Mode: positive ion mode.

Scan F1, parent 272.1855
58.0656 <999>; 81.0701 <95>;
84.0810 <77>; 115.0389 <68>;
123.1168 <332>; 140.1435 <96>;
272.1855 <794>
The ion is C14H26NO4+. Confidence 1.00. Eluted at 2.2 min.
Fragment ions: 58.0656: C3H8N+; 81.0701: C6H9+; 84.0810: C5H10N+; 115.0389: C5H7O3+; 123.1168: C9H15+; 140.1435: C9H18N+; 272.1855: precursor

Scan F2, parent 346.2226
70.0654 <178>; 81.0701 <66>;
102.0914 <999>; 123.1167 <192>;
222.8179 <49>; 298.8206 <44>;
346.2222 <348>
Likely formula C17H31NO6 ([M+H]+, ion C17H32NO6+). Confidence 0.96. Eluted at 1.0 min.
Fragment ions: 70.0654: C4H8N+; 81.0701: C6H9+; 102.0914: C5H12NO+; 123.1167: C9H15+; 346.2222: precursor
Possible structures for C17H31NO6 [M+H]+ (probability): CC1(C)CC(OC(=O)CCC(=O)OCCO)CC(C)(C)N1CCO (in silico): 16%; CC1(C)CC(OCCOC(=O)CCC(=O)O)CC(C)(C)N1CCO (in silico): 5%; other: 79%

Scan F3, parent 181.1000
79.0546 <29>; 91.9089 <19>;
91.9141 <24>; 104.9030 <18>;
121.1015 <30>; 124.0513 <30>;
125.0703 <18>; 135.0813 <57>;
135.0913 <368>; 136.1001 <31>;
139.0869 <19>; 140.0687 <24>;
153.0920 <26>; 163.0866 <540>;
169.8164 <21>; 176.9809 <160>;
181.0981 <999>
The ion is C9H13N2O2+. Confidence 0.91. Eluted at 2.1 min.
Fragment ions: 79.0546: C6H7+; 135.0913: C8H11N2+ (CH2O2 lost); 163.0866: C9H11N2O+ (H2O lost); 181.0981: precursor

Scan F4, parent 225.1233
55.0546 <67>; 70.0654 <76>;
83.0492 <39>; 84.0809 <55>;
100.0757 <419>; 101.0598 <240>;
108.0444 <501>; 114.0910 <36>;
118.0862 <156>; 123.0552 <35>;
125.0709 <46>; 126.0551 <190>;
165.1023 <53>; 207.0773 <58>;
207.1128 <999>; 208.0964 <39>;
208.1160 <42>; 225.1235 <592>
Likely formula C11H16N2O3 ([M+H]+, ion C11H17N2O3+). Confidence 0.86. Eluted at 0.4 min.
Fragment ions: 55.0546: C4H7+; 70.0654: C4H8N+; 84.0809: C5H10N+; 100.0757: C5H10NO+; 101.0598: C5H9O2+; 108.0444: C6H6NO+; 118.0862: C5H12NO2+; 125.0709: C6H9N2O+; 126.0551: C6H8NO2+ (C5H9NO lost); 165.1023: C9H13N2O+ (C2H4O2 lost); 207.1128: C11H15N2O2+ (H2O lost); 225.1235: precursor

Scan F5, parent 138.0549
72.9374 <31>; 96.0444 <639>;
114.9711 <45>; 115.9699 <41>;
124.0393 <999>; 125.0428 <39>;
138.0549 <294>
The ion is C7H8NO2+. Confidence 1.00. Eluted at 1.5 min.
Fragment ions: 96.0444: C5H6NO+ (C2H2O lost); 124.0393: C6H6NO2+ (CH2 lost); 138.0549: precursor

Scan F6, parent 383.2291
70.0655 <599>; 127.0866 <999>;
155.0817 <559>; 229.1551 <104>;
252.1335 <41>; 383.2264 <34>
Likely formula C18H30N4O5 ([M+H]+, ion C18H31N4O5+). Confidence 1.00. Eluted at 2.2 min.
Fragment ions: 70.0655: C4H8N+; 127.0866: C6H11N2O+; 155.0817: C7H11N2O2+; 229.1551: C11H21N2O3+; 252.1335: C12H18N3O3+; 383.2264: precursor
Possible structures for C18H30N4O5 [M+H]+ (probability): CC(C)CC(NC(=O)C1CCCN1C(=O)C1CCCN1C(=O)CN)C(=O)O (in silico): 10%; CCC(C)C(NC(=O)C1CCCN1C(=O)C1CCCN1C(=O)CN)C(=O)O (in silico): 6%; other: 84%

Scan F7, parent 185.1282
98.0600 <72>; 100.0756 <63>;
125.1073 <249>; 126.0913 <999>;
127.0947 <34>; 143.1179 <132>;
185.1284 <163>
The ion is C9H17N2O2+. Confidence 1.00. Eluted at 0.6 min.
Fragment ions: 98.0600: C5H8NO+ (C4H9NO lost); 100.0756: C5H10NO+ (C4H7NO lost); 125.1073: C7H13N2+ (C2H4O2 lost); 126.0913: C7H12NO+ (C2H5NO lost); 143.1179: C7H15N2O+ (C2H2O lost); 185.1284: precursor

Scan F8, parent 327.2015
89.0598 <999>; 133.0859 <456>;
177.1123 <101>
Best structure, with high confidence: heptaethylene glycol, OCCOCCOCCOCCOCCOCCOCCO (C14H30O8, [M+H]+). Confidence 0.98. Eluted at 2.2 min.
Fragment ions: 89.0598: C4H9O2+; 133.0859: C6H13O3+; 177.1123: C8H17O4+
Possible structures for C14H30O8 [M+H]+ (probability): heptaethylene glycol, OCCOCCOCCOCCOCCOCCOCCO: 98%; other: 2%

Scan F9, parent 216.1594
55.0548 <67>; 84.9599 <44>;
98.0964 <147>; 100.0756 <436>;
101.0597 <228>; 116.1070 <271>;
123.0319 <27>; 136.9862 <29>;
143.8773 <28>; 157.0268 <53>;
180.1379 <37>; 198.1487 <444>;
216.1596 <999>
Likely formula C11H21NO3 ([M+H]+, ion C11H22NO3+). Confidence 0.98. Eluted at 0.8 min.
Fragment ions: 55.0548: C4H7+; 98.0964: C6H12N+; 100.0756: C5H10NO+; 101.0597: C5H9O2+; 116.1070: C6H14NO+; 180.1379: C11H18NO+ (2 H2O lost); 198.1487: C11H20NO2+ (H2O lost); 216.1596: precursor

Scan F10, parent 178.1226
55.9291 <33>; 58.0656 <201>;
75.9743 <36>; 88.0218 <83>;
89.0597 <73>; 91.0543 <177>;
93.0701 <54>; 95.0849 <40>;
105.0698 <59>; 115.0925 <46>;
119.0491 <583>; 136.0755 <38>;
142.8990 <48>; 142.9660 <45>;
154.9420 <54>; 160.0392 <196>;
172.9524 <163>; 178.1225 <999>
Likely formula C11H15NO ([M+H]+, ion C11H16NO+). Confidence 0.92. Eluted at 1.9 min.
Fragment ions: 58.0656: C3H8N+; 91.0543: C7H7+ (C4H9NO lost); 93.0701: C7H9+ (C4H7NO lost); 95.0849: C7H11+ (C4H5NO lost); 105.0698: C8H9+ (C3H7NO lost); 119.0491: C8H7O+ (C3H9N lost); 136.0755: C8H10NO+ (C3H6 lost); 178.1225: precursor

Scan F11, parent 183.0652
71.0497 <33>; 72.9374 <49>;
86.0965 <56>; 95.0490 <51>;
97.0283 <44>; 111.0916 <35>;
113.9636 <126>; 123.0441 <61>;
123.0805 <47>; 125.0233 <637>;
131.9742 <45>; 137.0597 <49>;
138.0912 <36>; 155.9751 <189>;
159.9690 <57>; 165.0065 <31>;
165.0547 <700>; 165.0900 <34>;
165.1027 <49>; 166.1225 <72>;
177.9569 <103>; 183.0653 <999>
Likely formula C9H10O4 ([M+H]+, ion C9H11O4+). Confidence 0.96. Eluted at 1.1 min.
Fragment ions: 71.0497: C4H7O+; 95.0490: C6H7O+ (C3H4O3 lost); 97.0283: C5H5O2+ (C4H6O2 lost); 123.0441: C7H7O2+ (C2H4O2 lost); 125.0233: C6H5O3+ (C3H6O lost); 137.0597: C8H9O2+ (CH2O2 lost); 165.0547: C9H9O3+ (H2O lost); 183.0653: precursor

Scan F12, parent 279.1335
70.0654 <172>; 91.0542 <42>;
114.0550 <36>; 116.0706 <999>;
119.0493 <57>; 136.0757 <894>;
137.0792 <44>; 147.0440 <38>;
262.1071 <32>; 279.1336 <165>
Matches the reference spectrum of tyrosyl-proline. Formula C14H18N2O4, ion [M+H]+, structure NC(Cc1ccc(O)cc1)C(=O)N1CCCC1C(=O)O. Eluted at 0.6 min.
Fragment ions: 70.0654: C4H8N+ pyrrolinium (proline/pyrrolidine immonium); 91.0542: C7H7+ benzyl/tropylium; 114.0550: C5H8NO2+; 116.0706: C5H10NO2+; 119.0493: C8H7O+; 136.0757: C8H10NO+ tyrosine immonium; 147.0440: C9H7O2+; 262.1071: C14H16NO4+ (NH3 lost); 279.1336: precursor

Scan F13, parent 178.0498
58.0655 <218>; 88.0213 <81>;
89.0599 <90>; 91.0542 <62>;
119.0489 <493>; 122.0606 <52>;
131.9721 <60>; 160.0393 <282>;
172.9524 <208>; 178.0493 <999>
The ion is C9H8NO3+. Confidence 1.00. Eluted at 1.8 min.
Fragment ions: 91.0542: C7H7+ (C2HNO3 lost); 119.0489: C8H7O+ (CHNO2 lost); 122.0606: C7H8NO+ (C2O2 lost); 160.0393: C9H6NO2+ (H2O lost); 178.0493: precursor

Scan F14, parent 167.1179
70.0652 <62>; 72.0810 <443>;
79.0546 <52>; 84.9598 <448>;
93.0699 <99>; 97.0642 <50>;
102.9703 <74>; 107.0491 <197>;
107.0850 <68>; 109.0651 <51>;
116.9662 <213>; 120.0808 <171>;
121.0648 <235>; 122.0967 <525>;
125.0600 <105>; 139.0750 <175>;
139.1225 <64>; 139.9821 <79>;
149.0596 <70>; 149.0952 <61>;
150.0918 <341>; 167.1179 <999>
The ion is C9H15N2O+. Confidence 0.98. Eluted at 0.9 min.
Fragment ions: 70.0652: C4H8N+ (C5H7NO lost); 72.0810: C4H10N+ (C5H5NO lost); 79.0546: C6H7+ (C3H8N2O lost); 93.0699: C7H9+ (C2H6N2O lost); 97.0642: C6H9O+ (C3H6N2 lost); 107.0491: C7H7O+ (C2H8N2 lost); 107.0850: C8H11+ (CH4N2O lost); 109.0651: C7H9O+ (C2H6N2 lost); 120.0808: C8H10N+ (CH5NO lost); 121.0648: C8H9O+ (CH6N2 lost); 122.0967: C8H12N+ (CH3NO lost); 139.1225: C8H15N2+ (CO lost); 150.0918: C9H12NO+ (NH3 lost); 167.1179: precursor
Possible structures for C9H14N2O [M+H]+ (probability): NCCCCn1cccc1C=O (in silico): 12%; NCCCCc1ccc(C=O)[nH]1 (in silico): 4%; other: 84%

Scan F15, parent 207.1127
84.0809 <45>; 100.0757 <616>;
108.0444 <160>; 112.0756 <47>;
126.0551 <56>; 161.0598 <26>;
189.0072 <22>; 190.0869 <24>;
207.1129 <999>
The ion is C11H15N2O2+. Confidence 1.00. Eluted at 0.4 min.
Fragment ions: 84.0809: C5H10N+; 100.0757: C5H10NO+; 108.0444: C6H6NO+ (C5H9NO lost); 112.0756: C6H10NO+ (C5H5NO lost); 126.0551: C6H8NO2+ (C5H7N lost); 161.0598: C10H9O2+ (CH6N2 lost); 207.1129: precursor

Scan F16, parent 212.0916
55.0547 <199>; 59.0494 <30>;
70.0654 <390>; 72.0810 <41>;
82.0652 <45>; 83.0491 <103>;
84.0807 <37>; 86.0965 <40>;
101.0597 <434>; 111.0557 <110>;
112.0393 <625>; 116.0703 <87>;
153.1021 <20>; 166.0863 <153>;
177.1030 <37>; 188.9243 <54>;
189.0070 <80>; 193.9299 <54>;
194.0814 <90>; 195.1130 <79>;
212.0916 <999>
Likely formula C10H13NO4 ([M+H]+, ion C10H14NO4+). Confidence 0.90. Eluted at 0.5 min.
Fragment ions: 55.0547: C4H7+; 59.0494: C3H7O+; 70.0654: C4H8N+; 72.0810: C4H10N+; 82.0652: C5H8N+; 83.0491: C5H7O+; 84.0807: C5H10N+; 101.0597: C5H9O2+; 112.0393: C5H6NO2+; 116.0703: C5H10NO2+ (C5H4O2 lost); 166.0863: C9H12NO2+ (CH2O2 lost); 194.0814: C10H12NO3+ (H2O lost); 212.0916: precursor

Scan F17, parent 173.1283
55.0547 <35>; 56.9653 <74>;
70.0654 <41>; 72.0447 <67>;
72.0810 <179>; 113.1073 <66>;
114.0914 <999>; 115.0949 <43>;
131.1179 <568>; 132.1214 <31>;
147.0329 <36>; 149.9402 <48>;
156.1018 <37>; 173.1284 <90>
Putatively N-(4-acetamidobutyl)acetamide (C8H16N2O2, [M+H]+): CC(=O)NCCCCNC(C)=O Regioisomers cannot be ruled out by MS2. Eluted at 0.5 min.
Fragment ions: 55.0547: C4H7+; 70.0654: C4H8N+; 72.0447: C3H6NO+; 72.0810: C4H10N+; 113.1073: C6H13N2+ (C2H4O2 lost); 114.0914: C6H12NO+ (C2H5NO lost); 131.1179: C6H15N2O+ (C2H2O lost); 173.1284: precursor

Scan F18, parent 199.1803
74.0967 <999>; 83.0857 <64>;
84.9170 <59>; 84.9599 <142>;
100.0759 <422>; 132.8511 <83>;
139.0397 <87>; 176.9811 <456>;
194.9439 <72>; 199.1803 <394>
Likely formula C11H22N2O ([M+H]+, ion C11H23N2O+). Class: Organic carbonic acids and derivatives. Confidence 0.94. Eluted at 0.8 min.
Fragment ions: 74.0967: C4H12N+; 83.0857: C6H11+; 100.0759: C5H10NO+ (C6H13N lost); 199.1803: precursor
Possible structures for C11H22N2O [M+H]+ (probability): 3-cyclohexyl-1,1-diethylurea, CCN(CC)C(=O)NC1CCCCC1: 15%; other: 85%

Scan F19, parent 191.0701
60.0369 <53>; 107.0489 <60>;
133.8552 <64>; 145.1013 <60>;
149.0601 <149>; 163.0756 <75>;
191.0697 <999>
The ion is C11H11O3+. Confidence 0.96. Eluted at 1.4 min.
Fragment ions: 107.0489: C7H7O+ (C4H4O2 lost); 149.0601: C9H9O2+ (C2H2O lost); 163.0756: C10H11O2+ (CO lost); 191.0697: precursor
Possible structures for C11H10O3 [M+H]+ (probability): 10-ethylidene-4-oxatricyclo[5.2.1.02,6]dec-8-ene-3,5-dione, CC=C1C2C=CC1C1C(=O)OC(=O)C21: 20%; 2,3,5,6-tetrahydrofuro[3,2-g]chromen-7-one, O=C1CCc2cc3c(cc2O1)OCC3: 12%; (2-methyl-1-benzofuran-5-yl) acetate, CC(=O)Oc1ccc2oc(C)cc2c1: 8%; 7-acetyl-2,3-dihydrochromen-4-one, CC(=O)c1ccc2c(c1)OCCC2=O: 4%; other: 56%

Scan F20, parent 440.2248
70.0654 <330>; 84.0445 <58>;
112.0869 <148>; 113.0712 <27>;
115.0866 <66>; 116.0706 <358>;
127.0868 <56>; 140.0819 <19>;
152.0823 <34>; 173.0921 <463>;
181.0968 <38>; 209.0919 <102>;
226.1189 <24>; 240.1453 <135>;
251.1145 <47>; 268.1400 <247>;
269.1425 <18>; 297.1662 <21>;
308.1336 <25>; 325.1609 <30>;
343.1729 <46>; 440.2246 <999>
Likely formula C18H29N7O6 ([M+H]+, ion C18H30N7O6+). Confidence 1.00. Eluted at 0.4 min.
Fragment ions: 70.0654: C4H8N+; 84.0445: C4H6NO+; 112.0869: C5H10N3+; 113.0712: C5H9N2O+; 115.0866: C5H11N2O+; 116.0706: C5H10NO2+; 127.0868: C6H11N2O+; 140.0819: C6H10N3O+; 152.0823: C7H10N3O+; 173.0921: C7H13N2O3+; 181.0968: C9H13N2O2+; 209.0919: C10H13N2O3+; 226.1189: C10H16N3O3+; 240.1453: C10H18N5O2+; 251.1145: C11H15N4O3+; 268.1400: C11H18N5O3+; 297.1662: C12H21N6O3+; 325.1609: C13H21N6O4+; 343.1729: C13H23N6O5+ (C5H7NO lost); 440.2246: precursor
Possible structures for C18H29N7O6 [M+H]+ (probability): N=C(N)NCCCC(NC(=O)C1CCC(=O)N1)C(=O)NCC(=O)N1CCCC1C(=O)O (in silico): 21%; other: 79%

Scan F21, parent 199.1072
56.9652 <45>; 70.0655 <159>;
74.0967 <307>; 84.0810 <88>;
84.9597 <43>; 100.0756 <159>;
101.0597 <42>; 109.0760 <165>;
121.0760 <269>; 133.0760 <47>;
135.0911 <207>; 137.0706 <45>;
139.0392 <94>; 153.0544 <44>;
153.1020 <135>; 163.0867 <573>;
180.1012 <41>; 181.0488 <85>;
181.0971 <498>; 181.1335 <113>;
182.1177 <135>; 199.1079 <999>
Likely formula C9H14N2O3 ([M+H]+, ion C9H15N2O3+). Confidence 0.91. Eluted at 0.5 min.
Fragment ions: 70.0655: C4H8N+; 74.0967: C4H12N+; 84.0810: C5H10N+; 100.0756: C5H10NO+ (C4H5NO2 lost); 101.0597: C5H9O2+ (C4H6N2O lost); 109.0760: C6H9N2+ (C3H6O3 lost); 121.0760: C7H9N2+ (C2H6O3 lost); 133.0760: C8H9N2+ (CH6O3 lost); 135.0911: C8H11N2+ (CH2O2 + H2O lost); 137.0706: C7H9N2O+ (C2H6O2 lost); 139.0392: C7H7O3+ (C2H8N2 lost); 153.0544: C8H9O3+ (CH6N2 lost); 153.1020: C8H13N2O+ (CH2O2 lost); 163.0867: C9H11N2O+ (2 H2O lost); 181.0971: C9H13N2O2+ (H2O lost); 199.1079: precursor
Possible structures for C9H14N2O3 [M+H]+ (probability): 2-Methyl-3-(2',3',4'-trihydroxybutyl)pyrazine, Cc1nccnc1CC(O)C(O)CO: 25%; 4-(6-methylpyrazin-2-yl)butane-1,2,3-triol, Cc1cncc(CC(O)C(O)CO)n1: 22%; other: 53%

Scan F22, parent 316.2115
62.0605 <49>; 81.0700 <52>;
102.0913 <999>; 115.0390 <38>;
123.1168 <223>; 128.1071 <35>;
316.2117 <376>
Likely formula C16H29NO5 ([M+H]+, ion C16H30NO5+). Confidence 0.92. Eluted at 2.0 min.
Fragment ions: 62.0605: C2H8NO+; 81.0700: C6H9+; 102.0913: C5H12NO+; 123.1168: C9H15+; 316.2117: precursor
Possible structures for C16H29NO5 [M+H]+ (probability): COC(=O)CCC(=O)OCCN1C(C)(C)CC(O)CC1(C)C: 11%; CC1(C)CC(OC(=O)CCCC(=O)O)CC(C)(C)N1CCO (in silico): 3%; COC(=O)CCC(=O)OC1CC(C)(C)N(CCO)C(C)(C)C1 (in silico): 3%; other: 83%

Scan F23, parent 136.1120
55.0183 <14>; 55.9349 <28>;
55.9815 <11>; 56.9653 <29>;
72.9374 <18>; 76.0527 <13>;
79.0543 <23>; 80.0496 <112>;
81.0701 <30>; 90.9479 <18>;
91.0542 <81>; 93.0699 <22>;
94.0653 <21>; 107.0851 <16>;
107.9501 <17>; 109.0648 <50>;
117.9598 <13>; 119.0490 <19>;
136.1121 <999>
The ion is C9H14N+. Confidence 0.98. Eluted at 1.3 min.
Fragment ions: 79.0543: C6H7+ (C3H7N lost); 80.0496: C5H6N+ (C4H8 lost); 81.0701: C6H9+ (C3H5N lost); 91.0542: C7H7+ (C2H7N lost); 93.0699: C7H9+ (C2H5N lost); 94.0653: C6H8N+ (C3H6 lost); 107.0851: C8H11+ (CH3N lost); 136.1121: precursor

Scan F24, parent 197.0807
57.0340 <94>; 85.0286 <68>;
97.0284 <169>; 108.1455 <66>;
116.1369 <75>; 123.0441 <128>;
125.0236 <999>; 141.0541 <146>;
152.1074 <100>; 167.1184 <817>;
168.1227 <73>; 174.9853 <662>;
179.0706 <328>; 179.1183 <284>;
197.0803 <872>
The ion is C10H13O4+. Confidence 1.00. Eluted at 1.1 min.
Fragment ions: 57.0340: C3H5O+; 85.0286: C4H5O2+; 97.0284: C5H5O2+; 123.0441: C7H7O2+ (C3H6O2 lost); 125.0236: C6H5O3+ (C4H8O lost); 141.0541: C7H9O3+ (C3H4O lost); 179.0706: C10H11O3+ (H2O lost); 197.0803: precursor

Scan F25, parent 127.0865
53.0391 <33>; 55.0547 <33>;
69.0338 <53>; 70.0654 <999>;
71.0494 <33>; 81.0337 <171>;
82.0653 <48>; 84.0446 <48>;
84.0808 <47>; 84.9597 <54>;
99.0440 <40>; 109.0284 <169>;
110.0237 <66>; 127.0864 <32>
The ion is C6H11N2O+. May be an in-source fragment. Confidence 1.00. Eluted at 0.5 min.
Fragment ions: 69.0338: C4H5O+ (C2H6N2 lost); 70.0654: C4H8N+ (C2H3NO lost); 81.0337: C5H5O+ (CH6N2 lost); 82.0653: C5H8N+ (CH3NO lost); 84.0446: C4H6NO+ (C2H5N lost); 84.0808: C5H10N+ (HNCO lost); 127.0864: precursor

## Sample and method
Source: Homo sapiens
Instrument: Q Exactive
Preparation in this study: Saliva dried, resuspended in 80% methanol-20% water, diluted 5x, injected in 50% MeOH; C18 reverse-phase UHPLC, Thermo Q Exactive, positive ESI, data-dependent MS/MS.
This injection: time: 19:00 h; extract: 80% methanol; material: saliva
Dataset: SEED - Saliva Dataset
